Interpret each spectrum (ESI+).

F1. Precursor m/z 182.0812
136.076 | 100.0 = C8H10NO+ loss of CH2O2
123.044 | 40.1 = C7H7O2+ loss of C2H5NO
165.055 | 39.8 = C9H9O3+ loss of NH3
119.049 | 23.6 = C8H7O+ loss of CH5NO2
147.044 | 21.1 = C9H7O2+ loss of H2O + NH3
91.054 | 7.3 = C7H7+ loss of C2H5NO3
137.079 | 5.7
154.072 | 4.0
95.049 | 3.1 = C6H7O+ loss of C3H5NO2
182.081 | 2.8 = C9H12NO3+ precursor
166.058 | 2.5
What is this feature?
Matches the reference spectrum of Tyrosine. Formula C9H11NO3, ion [M+H]+, structure NC(Cc1ccc(O)cc1)C(=O)O. No standard was run, so an isomer is possible. Belongs to Organic acids and derivatives > Carboxylic acids and derivatives. RT = 21 s

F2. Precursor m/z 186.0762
138.055 | 100.0 = C7H8NO2+ loss of CH4O2
144.065 | 58.0 = C6H10NO3+ loss of C2H2O
126.055 | 46.2 = C6H8NO2+ loss of C2H4O2
186.077 | 40.2 = C8H12NO4+ precursor
127.032 | 36.3
98.060 | 24.9 = C5H8NO+ loss of C3H4O3
96.044 | 21.0 = C5H6NO+ loss of C3H6O3
168.066 | 16.5 = C8H10NO3+ loss of H2O
84.044 | 15.2 = C4H6NO+ loss of C4H6O3
60.081 | 10.7
60.045 | 9.7 = C2H6NO+ loss of C6H6O3
144.958 | 9.7
70.065 | 8.2 = C4H8N+ loss of C4H4O4
86.096 | 5.2 = C5H12N+ loss of C3O4
97.028 | 5.1 = C5H5O2+ loss of C3H7NO2
109.028 | 4.8 = C6H5O2+ loss of C2H7NO2
72.938 | 4.2
72.081 | 3.8
87.100 | 3.5
114.055 | 3.5
139.058 | 3.3
88.022 | 3.2
80.050 | 3.0
108.044 | 2.8
55.935 | 2.6
90.948 | 2.5
164.834 | 2.3
85.029 | 2.2
Which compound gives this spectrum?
Ion formula C8H12NO4+; adduct and structure open. Class: Organooxygen compounds. RT = 27 s

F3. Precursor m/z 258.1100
104.107 | 100.0 = C5H14NO+ loss of C3H7O5P
258.110 | 13.9 = C8H21NO6P+ precursor
125.000 | 10.5 = C2H6O4P+ loss of C6H15NO2
184.073 | 7.1 = C5H15NO4P+ loss of C3H6O2
86.097 | 6.6 = C5H12N+ loss of C3H9O6P
105.110 | 2.9
60.081 | 2.6 = C3H10N+ loss of C5H11O6P
Annotation?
Putatively Glycero-3-phosphocholine (C8H21NO6P, [M]+): C[N+](C)(C)CCOP(=O)(O)OCC(O)CO. Class: Lipids and lipid-like molecules / Glycerophospholipids. RT = 16 s

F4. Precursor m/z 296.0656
104.107 | 100.0 = C5H14NO+ choline
236.993 | 29.1 = C5H11KO6P+ (*CCOP(=O)([O-])OCC(O)CO)
296.066 | 26.0 = C8H20KNO6P+ precursor
86.097 | 15.7 = C5H12N+
102.055 | 7.9 = C4H8NO2+ loss of C4H12KO4P
105.110 | 2.7
Which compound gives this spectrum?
[M+K]+ of C8H20NO6P: Glycero-3-phosphocholine, C[N+](C)(C)CCOP(=O)([O-])OCC(O)CO. Class: Glycerophospholipids. RT = 16 s.
Ranked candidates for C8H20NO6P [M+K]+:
Glycero-3-phosphocholine, C[N+](C)(C)CCOP(=O)([O-])OCC(O)CO, p=95%
something else, p=5%

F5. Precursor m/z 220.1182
90.055 | 100.0 = C3H8NO2+ loss of C6H10O3
202.107 | 33.8 = C9H16NO4+ loss of H2O
220.118 | 31.1 = C9H18NO5+ precursor
184.097 | 25.4 = C9H14NO3+ loss of 2 H2O
116.034 | 17.6 = C4H6NO3+ (*C(=O)NCCC(=O)O)
124.076 | 13.2 = C7H10NO+ loss of C2H8O4
103.075 | 10.3 = C5H11O2+ (*C(O)C(C)(C)CO)
72.045 | 8.6 = C3H6NO+ loss of C6H12O4
85.065 | 8.6 = C5H9O+ loss of C4H9NO4
98.024 | 8.4 = C4H4NO2+ loss of C5H14O3
142.087 | 7.9 = C7H12NO2+ loss of C2H6O3
86.097 | 5.4 = C5H12N+ loss of C4H6O5
60.045 | 4.8
95.049 | 4.2 = C6H7O+ loss of C3H11NO4
174.112 | 3.3 = C8H16NO3+ loss of CH2O2
69.070 | 3.3 = C5H9+ loss of C4H9NO5
57.070 | 3.2 = C4H9+ loss of C5H9NO5
197.952 | 3.1
160.097 | 3.0 = C7H14NO3+ (*CNC(=O)C(O)C(C)(C)CO)
132.102 | 2.7
59.050 | 2.7 = C3H7O+ loss of C6H11NO4
67.055 | 2.3 = C5H7+ loss of C4H11NO5
166.086 | 2.3 = C9H12NO2+ loss of 3 H2O
100.040 | 2.2 = C4H6NO2+ loss of C5H12O3
70.029 | 2.2 = C3H4NO+ loss of C6H14O4
203.111 | 2.0
Which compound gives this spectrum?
[M+H]+ of pantothenic acid (C9H17NO5); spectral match. CC(C)(CO)C(O)C(=O)NCCC(=O)O Isomers are not excluded. (Organooxygen compounds). RT = 33 s

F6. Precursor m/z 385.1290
136.062 | 100.0 = C5H6N5+ protonated adenine
134.027 | 94.2 = C4H8NO2S+ (*SCCC(N)C(=O)O)
88.022 | 20.8 = C3H6NS+
250.074 | 6.8 = C9H16NO5S+ (*C1OC(CSCCC(N)C(=O)O)C(O)C1O)
137.066 | 2.7
97.029 | 2.5 = C5H5O2+
135.031 | 2.3
Which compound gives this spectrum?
[M+H]+, C14H20N6O5S, Nc1ncnc2c1ncn2C1OC(CSCCC(N)C(=O)O)C(O)C1O, S-adenosylhomocysteine [level 2] No standard was run, so an isomer is possible. Class: Nucleosides, nucleotides, and analogues > 5-deoxyribonucleosides. RT = 20 s

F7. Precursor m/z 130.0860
84.081 | 100.0 = C5H10N+ loss of CH2O2
84.045 | 50.3 = C4H6NO+ loss of C2H6O
130.086 | 36.8 = C6H12NO2+ precursor
85.084 | 3.6
112.112 | 3.3
85.028 | 2.3
Identity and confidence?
Ion formula C6H12NO2+; adduct and structure open. Class: Carboxylic acids and derivatives. Possibly formed in the source. RT = 14 s

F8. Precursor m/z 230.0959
127.032 | 100.0 = C5H7N2S+ loss of C4H9NO2
186.106 | 45.3 = C8H16N3S+ loss of CO2
60.081 | 32.3 = C3H10N+ protonated trimethylamine
230.096 | 13.9 = C9H16N3O2S+ precursor
100.022 | 3.3 = C4H6NS+ loss of C5H10N2O2
69.058 | 3.0
128.037 | 2.4
86.006 | 2.2 = C3H4NS+ loss of C6H12N2O2
187.109 | 2.0
What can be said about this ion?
Ergothioneine, C9H15N3O2S, [M+H]+, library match (level 2). SMILES C[N+](C)(C)C(Cc1c[nH]c(=S)[nH]1)C(=O)[O-]. (Organic acids and derivatives > Carboxylic acids and derivatives). RT = 17 s

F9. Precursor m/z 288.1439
85.029 | 100.0 = C4H5O2+
288.144 | 61.7 = C13H22NO6+ precursor
109.028 | 33.6
127.039 | 32.9 = C6H7O3+ loss of C7H15NO3
229.071 | 19.2 = C10H13O6+ loss of C3H9N
60.081 | 10.7 = C3H10N+
70.065 | 7.3
144.102 | 4.5 = C7H14NO2+ loss of C6H8O4
175.119 | 3.9
145.050 | 2.7 = C6H9O4+ loss of C7H13NO2
126.022 | 2.1
Which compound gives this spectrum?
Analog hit: CAR 5:1 | [M]+ | delta +43.9898 | +CO2. That gives C13H22NO6+. Reads as a carboxyl group added. The link is tentative. RT = 24 s

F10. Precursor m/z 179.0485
76.022 | 100.0 = C2H6NS+ loss of C3H5NO3
116.017 | 31.5 = C4H6NOS+ loss of CH5NO2
162.022 | 18.4 = C5H8NO3S+ loss of NH3
144.011 | 15.4 = C5H6NO2S+ loss of H2O + NH3
58.995 | 12.4 = C2H3S+ loss of C3H8N2O3
86.990 | 5.1 = C3H3OS+ loss of C2H8N2O2
Annotation?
Putatively Cys-gly (C5H10N2O3S, [M+H]+): NC(CS)C(O)=NCC(=O)O. Compound class: Organic acids and derivatives > Carboxylic acids and derivatives. RT = 19 s

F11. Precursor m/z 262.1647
85.029 | 100.0 = C4H5O2+ loss of C8H19NO3
262.167 | 58.0 = C12H24NO5+ precursor
145.050 | 19.6 = C6H9O4+ loss of C6H15NO
60.081 | 11.4 = C3H10N+
215.139 | 8.6
86.097 | 6.5 = C5H12N+ loss of C7H12O5
144.102 | 4.2 = C7H14NO2+ loss of C5H10O3
59.050 | 3.8
185.081 | 3.2
216.143 | 2.9
Annotation?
CAR 5:0;O, C12H23NO5, [M+H]+; acylcarnitine by its class-specific fragments. RT = 23 s

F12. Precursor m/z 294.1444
120.081 | 100.0 = C8H10N+ loss of C6H10N2O4
147.076 | 64.1 = C5H11N2O3+ loss of C9H9NO
130.050 | 38.5 = C5H8NO3+ loss of C9H12N2O
84.081 | 16.4
294.144 | 12.5 = C14H20N3O4+ precursor
72.081 | 10.7
84.045 | 9.0 = C4H6NO+
136.075 | 6.7 = C8H10NO+ loss of C6H10N2O3
205.105 | 4.6
70.065 | 4.5
277.118 | 4.4
129.102 | 4.4 = C6H13N2O+ loss of C8H7NO3
110.071 | 3.8
165.102 | 3.7
148.048 | 3.2
121.084 | 3.1
86.097 | 2.9
165.054 | 2.6
128.107 | 2.4
277.190 | 2.1
Annotation?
C14H19N3O4, [M+H]+: Phe-Gln or an isomer (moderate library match). NC(=O)CCC(NC(=O)C(N)Cc1ccccc1)C(=O)O. (Carboxylic acids and derivatives). RT = 27 s

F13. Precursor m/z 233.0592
76.022 | 100.0 = C2H6NS+ loss of C6H7NO4
130.050 | 18.8 = C5H8NO3+ loss of C3H5NOS
233.059 | 18.6 = C8H13N2O4S+ precursor
84.045 | 17.5 = C4H6NO+ loss of C4H7NO3S
187.054 | 15.0 = C7H11N2O2S+ loss of CH2O2
58.995 | 8.9 = C2H3S+ loss of C6H10N2O4
86.097 | 6.6 = C5H12N+ loss of C3HNO4S
170.027 | 6.5 = C7H8NO2S+ loss of CH5NO2
83.061 | 5.1 = C4H7N2+ loss of C4H6O4S
104.071 | 4.1 = C4H10NO2+ loss of C4H3NO2S
129.066 | 3.2
72.081 | 3.0
141.048 | 2.9
216.033 | 2.9
129.028 | 2.9
146.027 | 2.6
142.032 | 2.6
Best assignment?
Ion formula C8H13N2O4S+; adduct and structure open. Class: Carboxylic acids and derivatives. RT = 20 s

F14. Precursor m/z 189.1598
84.081 | 100.0 = C5H10N+ loss of C4H11NO2
130.086 | 81.8 = C6H12NO2+ loss of C3H9N
189.160 | 35.4 = C9H21N2O2+ precursor
60.081 | 34.3 = C3H10N+ loss of C6H11NO2
70.065 | 19.3
144.113 | 16.5
116.071 | 14.4
74.072 | 11.0
72.081 | 10.3
126.091 | 10.1
129.102 | 7.4
184.013 | 6.2
147.014 | 5.7
100.076 | 4.6
172.109 | 4.6
129.003 | 4.1
144.138 | 4.0 = C8H18NO+ loss of CH3NO
130.050 | 3.5
171.067 | 3.5
119.019 | 3.0
131.090 | 2.9
166.002 | 2.8
115.087 | 2.7
85.029 | 2.7
85.084 | 2.6
60.056 | 2.4
158.093 | 2.1
Identity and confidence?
Tentative: Nepsilon,nepsilon,nepsilon-trimethyllysine (C9H20N2O2, [M+H]+), C(CCC[N+](C)(C)C)C(N)C(=O)[O-], or a close isomer. (Organic acids and derivatives / Carboxylic acids and derivatives). RT = 15 s

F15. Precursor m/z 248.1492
85.029 | 100.0 = C4H5O2+ loss of C7H17NO3
248.149 | 62.5 = C11H22NO5+ precursor
103.039 | 15.3 = C4H7O3+ loss of C7H15NO2
60.081 | 13.8 = C3H10N+ loss of C8H12O5
189.076 | 13.5 = C8H13O5+ loss of C3H9N
150.055 | 9.6
87.044 | 4.7
145.049 | 4.0
144.102 | 3.8 = C7H14NO2+ loss of C4H8O3
86.097 | 2.4
What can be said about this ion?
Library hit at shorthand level: CAR 4:0;O | C11H21NO5 | [M+H]+. Only the carbons, unsaturation and extra oxygens of the chain are known. Compound class: acylcarnitine. RT = 22 s

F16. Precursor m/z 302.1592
85.029 | 100.0 = C4H5O2+
302.160 | 98.3 = C14H24NO6+ precursor
113.060 | 48.2 = C6H9O2+ loss of C8H15NO4
197.080 | 32.3
60.081 | 24.4 = C3H10N+
70.066 | 23.2 = C4H8N+
202.108 | 21.6 = C9H16NO4+ loss of C5H8O2
71.049 | 15.8 = C4H7O+
159.066 | 14.8 = C7H11O4+ loss of C7H13NO2
225.076 | 13.2 = C11H13O5+ loss of C3H11NO
243.086 | 8.8 = C11H15O6+ loss of C3H9N
141.055 | 7.6 = C7H9O3+ loss of C7H15NO3
123.044 | 7.0 = C7H7O2+ loss of C7H17NO4
91.911 | 5.6
172.952 | 5.2
201.124 | 4.9
162.076 | 4.3 = C6H12NO4+ loss of C8H12O2
74.061 | 4.0
221.079 | 3.9
55.914 | 3.2
51.933 | 2.9
Annotation?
CAR 7:2;O2, C14H23NO6, [M+H]+; acylcarnitine by its class-specific fragments. The places of the oxygens and of any double bond are not determined. RT = 32 s

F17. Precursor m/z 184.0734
184.073 | 100.0 = C5H15NO4P+ precursor
86.097 | 62.5 = C5H12N+ loss of H3PO4
125.000 | 42.3 = C2H6O4P+ loss of C3H9N
60.081 | 13.0 = C3H10N+ protonated trimethylamine
98.984 | 2.3 = H4O4P+ loss of C5H11N
71.073 | 2.3
104.107 | 1.8 = C5H14NO+ choline
87.100 | 1.7
Annotation?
Putatively Phosphocholine (C5H15NO4P, [M]+): C[N+](C)(C)CCOP(=O)(O)O. Belongs to Organonitrogen compounds. RT = 16 s

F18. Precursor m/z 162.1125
162.113 | 100.0 = C7H16NO3+ precursor
103.039 | 30.7 = C4H7O3+ loss of C3H9N
60.081 | 22.5 = C3H10N+ loss of C4H6O3
102.091 | 7.7 = C5H12NO+ loss of C2H4O2
85.029 | 7.4 = C4H5O2+ loss of C3H11NO
98.060 | 1.3 = C5H8NO+ loss of C2H8O2
104.042 | 0.7
Best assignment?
Ion formula C7H16NO3+; adduct and structure open. RT = 16 s

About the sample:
Organism: Mus musculus
Mass spectrometer: Q Exactive
Preparation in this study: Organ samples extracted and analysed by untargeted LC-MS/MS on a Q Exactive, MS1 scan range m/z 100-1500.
This injection: sex: female
Title: ABX 3D Mouse Plates 22-28
Repository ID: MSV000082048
